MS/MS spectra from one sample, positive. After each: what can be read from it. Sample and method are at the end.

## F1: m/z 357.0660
strong (>30%): 187.0080 [C3H7O9+] 213.0237 [C5H9O9+]
medium (5-30%): 142.9818 [CH3O8+] 168.9975 [C3H5O8+] 255.0343 [C7H11O10+]
weak (<5%): 156.9975 211.0083
Result: Precursor ion composition C11H17O13+; no structure assigned. It comes off at 77 s.

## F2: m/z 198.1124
strong (>30%): 123.0439 [C7H7O2+] 124.0755 [C7H10NO+]
medium (5-30%): 53.9389 79.0539 [C6H7+] 82.0649 [C5H8N+] 95.0489 [C6H7O+] 96.0805 [C6H10N+] 106.0649 [C7H8N+] 152.0705 [C8H10NO2+]
weak (<5%): 67.0540 71.0124 [C3H3O2+] 85.0282 107.0489 [C7H7O+] 166.0318
Result: Ion C10H16NO3+, likely [M+H]+ of C10H15NO3; structure open. It comes off at 80 s.

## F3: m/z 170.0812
strong (>30%): 56.0493 [C3H6N+] 84.0442 [C4H6NO+] 96.0805 [C6H10N+]
medium (5-30%): 55.0540 [C4H7+] 55.9342 58.0650 [C3H8N+] 68.0492 [C4H6N+] 69.0697 [C5H9+] 69.9337 92.0492 [C6H6N+] 93.0570 [C6H7N+•] 105.9549 124.0755 [C7H10NO+]
weak (<5%): 87.9441
Result: Composition C8H12NO3+; not identified further. It comes off at 79 s.
Chance of each structure for C8H11NO3 [M+H]+: prop-2-enyl (2S)-5-oxopyrrolidine-2-carboxylate, C=CCOC(=O)C1CCC(=O)N1: 10%; 1-cyclopropyl-5-oxopyrrolidine-2-carboxylic acid, O=C(O)C1CCC(=O)N1C1CC1: 8%; none of these: 82%

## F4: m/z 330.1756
strong (>30%): 89.0594 [C4H9O2+] 151.0965 [C6H15O4+]
medium (5-30%): 85.0281 [C4H5O2+] 133.0858 [C6H13O3+]
weak (<5%): 107.0700
Result: Ion C12H28NO9+, likely [M+NH4]+ of C12H24O9; structure open. Likely class: Organooxygen compounds. It comes off at 79 s.
Chance of each structure for C12H24O9 [M+NH4]+: OCCOCCOCCOC1OC(CO)C(O)C(O)C1O (in silico): 17%; none of these: 83%

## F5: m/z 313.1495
strong (>30%): 89.0594 [C4H9O2+]
medium (5-30%): 85.0281 [C4H5O2+] 133.0858 [C6H13O3+] 150.0549 151.0964 [C6H15O4+]
Result: Ion C12H25O9+, likely [M+H]+ of C12H24O9; structure open. Likely class: Organooxygen compounds. It comes off at 77 s.
Chance of each structure for C12H24O9 [M+H]+: OCCOCCOCCOC1OC(CO)C(O)C(O)C1O (in silico): 18%; none of these: 82%

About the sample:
Species: Piper
Instrument: Orbitrap ID-X
Study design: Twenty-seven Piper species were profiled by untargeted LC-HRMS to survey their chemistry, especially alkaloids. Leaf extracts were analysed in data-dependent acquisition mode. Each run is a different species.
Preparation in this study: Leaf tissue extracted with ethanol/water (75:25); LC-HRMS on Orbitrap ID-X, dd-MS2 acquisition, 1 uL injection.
This injection: extract: ethanol/water 75:25; method: LC-HRMS Orbitrap ID-X, dd-MS2, 1 uL injection; material: leaf
Data set: Piper Plants LC-HRMS Screening
Tags: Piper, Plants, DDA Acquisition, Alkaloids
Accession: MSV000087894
